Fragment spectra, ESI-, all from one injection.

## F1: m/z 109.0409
67.030 ... 100 "C3H3N2- loss of C2H2O"
109.041 ... 77 "C5H5N2O- (precursor)"
82.030 ... 27 "C4H4NO- loss of HCN"
41.999 ... 16 "CNO- loss of C4H5N"
58.030 ... 15
51.976 ... 12
What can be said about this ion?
Ion C5H5N2O-, likely [M-H]- of C5H6N2O; structure open. Elutes at 2.2 min. Energy setting: 77.
Possible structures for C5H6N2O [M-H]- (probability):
  N-(1-cyanoethenyl)acetamide, C=C(C#N)NC(C)=O (0.09)
  1-(1H-pyrazol-4-yl)ethanone, CC(=O)c1cn[nH]c1 (0.09)
  other (0.82)

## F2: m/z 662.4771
227.202 ... 100 "C14H27O2-"
255.233 ... 42 "C16H31O2-"
78.959 ... 19 "O3P-"
140.012 ... 5 "C2H7NO4P-"
What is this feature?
Fragments are those of a phosphatidylethanolamine. Mass fits PE 14:0_16:0, C35H70NO8P, as [M-H]-. Elutes at 2.1 min. Energy setting: 77.

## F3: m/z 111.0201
41.999 ... 100 "CNO- loss of C3H3NO"
111.020 ... 68 "C4H3N2O2- (precursor)"
83.020 ... 5
72.924 ... 4
Best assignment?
The ion is C4H3N2O2-. Elutes at 2.2 min. Energy setting: 77.

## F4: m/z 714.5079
253.218 ... 100 "C16H29O2-"
281.249 ... 57 "C18H33O2-"
78.959 ... 14 "O3P-"
140.012 ... 5 "C2H7NO4P-"
Identity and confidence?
phosphatidylethanolamine; PE 16:1_18:1; C39H74NO8P; [M-H]-. Chain lengths come from the fragments; sn-positions and double-bond positions are open. Elutes at 2.1 min. Energy setting: 77.

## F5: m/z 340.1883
116.072 ... 100 "C5H10NO2-"
130.087 ... 36 "C6H12NO2-"
340.190 ... 34 "C16H26N3O5- (precursor)"
223.110 ... 31 "C11H15N2O3- loss of C5H11NO2"
296.199 ... 20 "C15H26N3O3- loss of CO2"
180.104 ... 16 "C10H14NO2- loss of C6H12N2O3"
183.115 ... 12 "C9H15N2O2- loss of C7H11NO3"
127.052 ... 8 "C5H7N2O2-"
109.041 ... 8 "C5H5N2O-"
179.120 ... 8 "C10H15N2O- loss of C6H11NO4"
196.008 ... 7
Which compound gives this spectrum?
The ion is C16H26N3O5-. Elutes at 2.2 min. Energy setting: 77.

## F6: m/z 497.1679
171.984 ... 100 "C6H4O4S-•"
497.167 ... 55 "C24H33O7S2- (precursor)"
79.957 ... 33
93.035 ... 23 "C6H5O-"
108.022 ... 21 "C6H4O2-•"
172.992 ... 19 "C6H5O4S-"
417.212 ... 17 "C24H33O4S- loss of SO3"
289.057 ... 4
Annotation?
Ion C24H33O7S2-, likely [M-H]- of C24H34O7S2; structure open. Class: Benzene and substituted derivatives. Elutes at 2.2 min. Energy setting: 77.
Possible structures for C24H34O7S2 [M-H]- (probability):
  4-dodecyl-2-(4-sulfophenoxy)benzenesulfonic acid, CCCCCCCCCCCCc1ccc(S(=O)(=O)O)c(Oc2ccc(S(=O)(=O)O)cc2)c1 (0.22)
  2-dodecyl-4-(4-sulfophenoxy)benzenesulfonic acid, CCCCCCCCCCCCc1cc(Oc2ccc(S(=O)(=O)O)cc2)ccc1S(=O)(=O)O (0.07)
  2-dodecyl-6-(4-sulfophenoxy)benzenesulfonic acid, CCCCCCCCCCCCc1cccc(Oc2ccc(S(=O)(=O)O)cc2)c1S(=O)(=O)O (0.07)
  2-dodecyl-3-(2-sulfophenoxy)benzenesulfonic acid, CCCCCCCCCCCCc1c(Oc2ccccc2S(=O)(=O)O)cccc1S(=O)(=O)O (0.05)
  5-dodecyl-2-(4-sulfophenoxy)benzenesulfonic acid, CCCCCCCCCCCCc1ccc(Oc2ccc(S(=O)(=O)O)cc2)c(S(=O)(=O)O)c1 (0.04)
  other (0.55)

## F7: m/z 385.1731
80.965 ... 100 "HO3S-"
385.172 ... 30 "C16H33O6S2- (precursor)"
79.958 ... 11
303.201 ... 10 "C16H31O3S- loss of H2O3S"
190.000 ... 4
361.987 ... 4
Identity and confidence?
Ion C16H33O6S2-, likely [M-H]- of C16H34O6S2; structure open. Elutes at 2.2 min. Energy setting: 77.
Possible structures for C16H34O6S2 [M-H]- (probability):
  hexadecane-1,2-disulfonic acid, CCCCCCCCCCCCCCC(CS(=O)(=O)O)S(=O)(=O)O (0.24)
  hexadecane-1,1-disulfonic acid, CCCCCCCCCCCCCCCC(S(=O)(=O)O)S(=O)(=O)O (0.06)
  CCCCCCCC(C(CCCCCCC)S(=O)(=O)O)S(=O)(=O)O (in silico) (0.04)
  other (0.66)

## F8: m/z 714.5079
253.217 ... 100 "C16H29O2-"
281.249 ... 59 "C18H33O2-"
78.959 ... 19 "O3P-"
140.012 ... 6 "C2H7NO4P-"
279.232 ... 4 "C18H31O2-"
196.038 ... 3
Annotation?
Fragments are those of a phosphatidylethanolamine. Mass fits PE 16:1_18:1, C39H74NO8P, as [M-H]-. Elutes at 2.2 min. Energy setting: 77.

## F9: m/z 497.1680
171.984 ... 100 "C6H4O4S-•"
497.168 ... 54 "C24H33O7S2- (precursor)"
79.958 ... 30
93.035 ... 25 "C6H5O-"
417.213 ... 15
108.022 ... 14 "C6H4O2-•"
172.992 ... 13 "C6H5O4S-"
289.054 ... 4
489.161 ... 4
444.100 ... 3
233.771 ... 3
Best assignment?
Ion C24H33O7S2-, likely [M-H]- of C24H34O7S2; structure open. Elutes at 2.1 min. Energy setting: 77.
Possible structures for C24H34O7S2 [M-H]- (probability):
  4-dodecyl-2-(4-sulfophenoxy)benzenesulfonic acid, CCCCCCCCCCCCc1ccc(S(=O)(=O)O)c(Oc2ccc(S(=O)(=O)O)cc2)c1 (0.22)
  2-dodecyl-4-(4-sulfophenoxy)benzenesulfonic acid, CCCCCCCCCCCCc1cc(Oc2ccc(S(=O)(=O)O)cc2)ccc1S(=O)(=O)O (0.07)
  2-dodecyl-6-(4-sulfophenoxy)benzenesulfonic acid, CCCCCCCCCCCCc1cccc(Oc2ccc(S(=O)(=O)O)cc2)c1S(=O)(=O)O (0.07)
  2-dodecyl-3-(2-sulfophenoxy)benzenesulfonic acid, CCCCCCCCCCCCc1c(Oc2ccccc2S(=O)(=O)O)cccc1S(=O)(=O)O (0.05)
  5-dodecyl-2-(4-sulfophenoxy)benzenesulfonic acid, CCCCCCCCCCCCc1ccc(Oc2ccc(S(=O)(=O)O)cc2)c(S(=O)(=O)O)c1 (0.04)
  other (0.55)

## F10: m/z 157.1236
59.014 ... 100 "C2H3O2- loss of C7H14"
157.123 ... 81 "C9H17O2- (precursor)"
112.923 ... 19
130.041 ... 15
65.014 ... 11
What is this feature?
Ion C9H17O2-, likely [M-H]- of C9H18O2; structure open. Elutes at 2.2 min. Energy setting: 77.
Possible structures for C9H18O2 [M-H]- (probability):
  3,5,5-trimethyl-hexanoic acid, CC(CC(=O)O)CC(C)(C)C (0.33)
  Heptyl acetate, CCCCCCCOC(C)=O (0.03)
  other (0.64)

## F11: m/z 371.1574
80.965 ... 100 "HO3S-"
371.158 ... 48 "C15H31O6S2- (precursor)"
79.958 ... 26
289.185 ... 24 "C15H29O3S- loss of H2O3S"
216.121 ... 9
50.976 ... 7
What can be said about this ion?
The ion is C15H31O6S2-. Elutes at 2.2 min. Energy setting: 77.

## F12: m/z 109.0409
67.030 ... 100 "C3H3N2- loss of C2H2O"
109.041 ... 91 "C5H5N2O- (precursor)"
50.004 ... 16 "C3N- loss of C2H5NO"
82.030 ... 14 "C4H4NO- loss of HCN"
68.015 ... 14 "C3H2NO- loss of C2H3N"
Which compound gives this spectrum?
Ion C5H5N2O-, likely [M-H]- of C5H6N2O; structure open. Elutes at 2.1 min. Energy setting: 77.
Possible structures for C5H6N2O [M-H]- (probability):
  N-[(Z)-2-cyanoethenyl]acetamide, CC(=O)NC=CC#N (0.36)
  N-(1-cyanoethenyl)acetamide, C=C(C#N)NC(C)=O (0.12)
  1-Acetylimidazole, CC(=O)n1ccnc1 (0.04)
  other (0.48)

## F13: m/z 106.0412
41.015 ... 100
106.041 ... 66 "C5H4N3- (precursor)"
65.015 ... 10 "C3HN2- loss of C2H3N"
64.019 ... 9 "C4H2N- loss of CH2N2"
Best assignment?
The ion is C5H4N3-. Elutes at 2.2 min. Energy setting: 77.

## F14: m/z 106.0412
106.041 ... 100 "C5H4N3- (precursor)"
41.015 ... 80
65.015 ... 14 "C3HN2- loss of C2H3N"
64.019 ... 11 "C4H2N- loss of CH2N2"
Which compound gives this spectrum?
Ion C5H4N3-, likely [M-H]- of C5H5N3; structure open. Elutes at 2.1 min. Energy setting: 77.
Possible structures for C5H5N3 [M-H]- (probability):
  5-ethynyl-1H-imidazol-2-amine, C#Cc1cnc(N)[nH]1 (0.11)
  CC(CC#N)=NC#N (in silico) (0.04)
  other (0.85)

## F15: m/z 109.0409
67.030 ... 100 "C3H3N2- loss of C2H2O"
109.041 ... 81 "C5H5N2O- (precursor)"
82.030 ... 24 "C4H4NO- loss of HCN"
41.999 ... 19 "CNO- loss of C4H5N"
50.004 ... 15 "C3N- loss of C2H5NO"
40.019 ... 12 "C2H2N- loss of C3H3NO"
68.014 ... 11 "C3H2NO- loss of C2H3N"
42.938 ... 11
Identity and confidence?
Ion C5H5N2O-, likely [M-H]- of C5H6N2O; structure open. Elutes at 2.1 min. Energy setting: 77.
Possible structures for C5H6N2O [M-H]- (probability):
  N-[(Z)-2-cyanoethenyl]acetamide, CC(=O)NC=CC#N (0.30)
  N-(1-cyanoethenyl)acetamide, C=C(C#N)NC(C)=O (0.08)
  other (0.62)

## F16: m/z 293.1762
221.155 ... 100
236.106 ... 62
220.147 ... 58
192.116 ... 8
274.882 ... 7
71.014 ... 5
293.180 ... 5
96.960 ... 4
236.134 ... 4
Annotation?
No confident match or formula. Elutes at 2.2 min. Energy setting: 77.

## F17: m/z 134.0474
134.047 ... 100 "C5H4N5- (precursor)"
107.037 ... 16 "C4H3N4- loss of HCN"
80.965 ... 8
65.015 ... 7 "C3HN2- loss of C2H3N3"
92.025 ... 6 "C4H2N3- loss of CH2N2"
107.026 ... 3
41.974 ... 3
Best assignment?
The ion is C5H4N5-. Elutes at 2.1 min. Energy setting: 77.

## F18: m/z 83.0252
83.025 ... 100 "C3H3N2O- (precursor)"
41.015 ... 35
41.999 ... 9 "CNO- loss of C2H3N"
40.007 ... 5
68.002 ... 5 "C2N2O-•"
40.019 ... 3 "C2H2N- loss of HNCO"
What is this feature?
Ion C3H3N2O-, likely [M-H]- of C3H4N2O; structure open. Elutes at 2.1 min. Energy setting: 77.
Possible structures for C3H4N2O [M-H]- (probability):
  N-cyanoacetamide, CC(=O)NC#N (0.43)
  other (0.57)

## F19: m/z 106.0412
106.041 ... 100 "C5H4N3- (precursor)"
41.015 ... 42
65.015 ... 9 "C3HN2- loss of C2H3N"
64.019 ... 9 "C4H2N- loss of CH2N2"
Annotation?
The ion is C5H4N3-. Elutes at 2.1 min. Energy setting: 77.

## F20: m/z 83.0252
83.025 ... 100 "C3H3N2O- (precursor)"
41.015 ... 29
41.999 ... 9 "CNO- loss of C2H3N"
40.007 ... 8
68.002 ... 4 "C2N2O-•"
58.974 ... 3
Best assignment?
Ion C3H3N2O-, likely [M-H]- of C3H4N2O; structure open. Elutes at 2.2 min. Energy setting: 77.
Possible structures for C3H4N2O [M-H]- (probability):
  N-cyanoacetamide, CC(=O)NC#N (0.43)
  other (0.57)

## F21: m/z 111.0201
41.999 ... 100 "CNO- loss of C3H3NO"
111.020 ... 58 "C4H3N2O2- (precursor)"
58.892 ... 3
52.997 ... 3
Which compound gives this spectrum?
The ion is C4H3N2O2-. Elutes at 2.0 min. Energy setting: 77.

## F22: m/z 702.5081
267.233 ... 100 "C17H31O2-"
255.233 ... 38 "C16H31O2-"
78.959 ... 17 "O3P-"
253.217 ... 7 "C16H29O2-"
140.013 ... 5
267.196 ... 4
281.250 ... 4
196.037 ... 4
Annotation?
Head-group and chain ions give phosphatidylethanolamine: PE 16:0_17:1, C38H74NO8P, [M-H]-. Elutes at 2.1 min. Energy setting: 77.

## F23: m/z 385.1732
80.965 ... 100 "HO3S-"
385.172 ... 37 "C16H33O6S2- (precursor)"
79.958 ... 22
303.201 ... 13 "C16H31O3S- loss of H2O3S"
251.811 ... 5
What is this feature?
Ion C16H33O6S2-, likely [M-H]- of C16H34O6S2; structure open. Elutes at 2.2 min. Energy setting: 77.
Possible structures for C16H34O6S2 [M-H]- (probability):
  hexadecane-1,2-disulfonic acid, CCCCCCCCCCCCCCC(CS(=O)(=O)O)S(=O)(=O)O (0.24)
  hexadecane-1,1-disulfonic acid, CCCCCCCCCCCCCCCC(S(=O)(=O)O)S(=O)(=O)O (0.06)
  CCCCCCCC(C(CCCCCCC)S(=O)(=O)O)S(=O)(=O)O (in silico) (0.04)
  other (0.66)

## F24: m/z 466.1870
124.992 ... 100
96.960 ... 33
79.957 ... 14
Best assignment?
Unassigned. Elutes at 2.2 min. Energy setting: 77.

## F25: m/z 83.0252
83.025 ... 100 "C3H3N2O- (precursor)"
41.015 ... 42
40.007 ... 18
68.002 ... 8 "C2N2O-•"
41.999 ... 7 "CNO- loss of C2H3N"
40.019 ... 6 "C2H2N- loss of HNCO"
What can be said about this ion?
Ion C3H3N2O-, likely [M-H]- of C3H4N2O; structure open. Elutes at 2.1 min. Energy setting: 77.
Possible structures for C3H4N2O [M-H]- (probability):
  N-cyanoacetamide, CC(=O)NC#N (0.43)
  other (0.57)

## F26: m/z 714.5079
253.218 ... 100 "C16H29O2-"
281.249 ... 60 "C18H33O2-"
78.959 ... 18 "O3P-"
140.012 ... 7 "C2H7NO4P-"
279.235 ... 4
Best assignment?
Head-group and chain ions give phosphatidylethanolamine: PE 16:1_18:1, C39H74NO8P, [M-H]-. Chain lengths come from the fragments; sn-positions and double-bond positions are open. Elutes at 2.2 min. Energy setting: 77.

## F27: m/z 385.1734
80.965 ... 100 "HO3S-"
385.174 ... 31 "C16H33O6S2- (precursor)"
79.957 ... 18
303.200 ... 15 "C16H31O3S- loss of H2O3S"
347.734 ... 6
88.981 ... 6
Which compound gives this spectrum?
Ion C16H33O6S2-, likely [M-H]- of C16H34O6S2; structure open. Elutes at 2.1 min. Energy setting: 77.
Possible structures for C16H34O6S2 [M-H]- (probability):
  hexadecane-1,2-disulfonic acid, CCCCCCCCCCCCCCC(CS(=O)(=O)O)S(=O)(=O)O (0.24)
  hexadecane-1,1-disulfonic acid, CCCCCCCCCCCCCCCC(S(=O)(=O)O)S(=O)(=O)O (0.06)
  CCCCCCCC(C(CCCCCCC)S(=O)(=O)O)S(=O)(=O)O (in silico) (0.04)
  other (0.66)

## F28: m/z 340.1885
116.072 ... 100 "C5H10NO2-"
340.188 ... 45 "C16H26N3O5- (precursor)"
223.109 ... 41 "C11H15N2O3- loss of C5H11NO2"
130.087 ... 38 "C6H12NO2-"
296.198 ... 36 "C15H26N3O3- loss of CO2"
180.103 ... 16 "C10H14NO2- loss of C6H12N2O3"
185.167 ... 11 "C10H21N2O- loss of C6H5NO4"
183.114 ... 11 "C9H15N2O2- loss of C7H11NO3"
82.030 ... 11 "C4H4NO-"
127.052 ... 10 "C5H7N2O2-"
239.129 ... 9 "C13H19O4- loss of C3H7N3O"
209.095 ... 9
197.131 ... 8 "C10H17N2O2- loss of C6H9NO3"
211.144 ... 6
What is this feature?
The ion is C16H26N3O5-. Elutes at 2.1 min. Energy setting: 77.

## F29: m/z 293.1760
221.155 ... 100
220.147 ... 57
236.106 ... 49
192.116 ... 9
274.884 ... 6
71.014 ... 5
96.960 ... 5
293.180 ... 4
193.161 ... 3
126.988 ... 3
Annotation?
No annotation. Elutes at 2.2 min. Energy setting: 77.

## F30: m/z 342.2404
130.088 ... 100 "C6H12NO2-"
116.072 ... 52 "C5H10NO2-"
298.250 ... 47 "C16H32N3O2- loss of CO2"
342.243 ... 39 "C17H32N3O4- (precursor)"
185.167 ... 33
207.064 ... 18
129.103 ... 17 "C6H13N2O-"
136.153 ... 17
Identity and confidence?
Ion C17H32N3O4-, likely [M-H]- of C17H33N3O4; structure open. Class: Polypeptides. Elutes at 2.0 min. Energy setting: 77.

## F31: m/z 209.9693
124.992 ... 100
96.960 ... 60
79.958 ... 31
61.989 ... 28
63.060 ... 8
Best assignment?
No confident match or formula. Elutes at 2.2 min. Energy setting: 77.

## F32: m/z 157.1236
59.014 ... 100 "C2H3O2- loss of C7H14"
157.123 ... 89 "C9H17O2- (precursor)"
130.042 ... 30
65.015 ... 20
112.922 ... 14
115.030 ... 11
70.970 ... 11
What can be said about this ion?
Ion C9H17O2-, likely [M-H]- of C9H18O2; structure open. Elutes at 2.1 min. Energy setting: 77.
Possible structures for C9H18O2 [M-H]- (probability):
  3,5,5-trimethyl-hexanoic acid, CC(CC(=O)O)CC(C)(C)C (0.33)
  Heptyl acetate, CCCCCCCOC(C)=O (0.03)
  other (0.64)

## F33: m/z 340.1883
116.072 ... 100 "C5H10NO2-"
340.189 ... 49 "C16H26N3O5- (precursor)"
130.087 ... 45 "C6H12NO2-"
223.110 ... 38 "C11H15N2O3- loss of C5H11NO2"
296.197 ... 29
180.102 ... 20 "C10H14NO2- loss of C6H12N2O3"
127.052 ... 17 "C5H7N2O2-"
209.095 ... 15
185.166 ... 11 "C10H21N2O- loss of C6H5NO4"
192.896 ... 9
Which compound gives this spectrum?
The ion is C16H26N3O5-. Elutes at 2.1 min. Energy setting: 77.

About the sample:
Source: Escherichia coli
MS platform: Thermo Orbitrap Exploris 240
Run details: material: bacterial cell pellet; strain: clinical isolate; treatment: untreated growth control; time: 0 h
Data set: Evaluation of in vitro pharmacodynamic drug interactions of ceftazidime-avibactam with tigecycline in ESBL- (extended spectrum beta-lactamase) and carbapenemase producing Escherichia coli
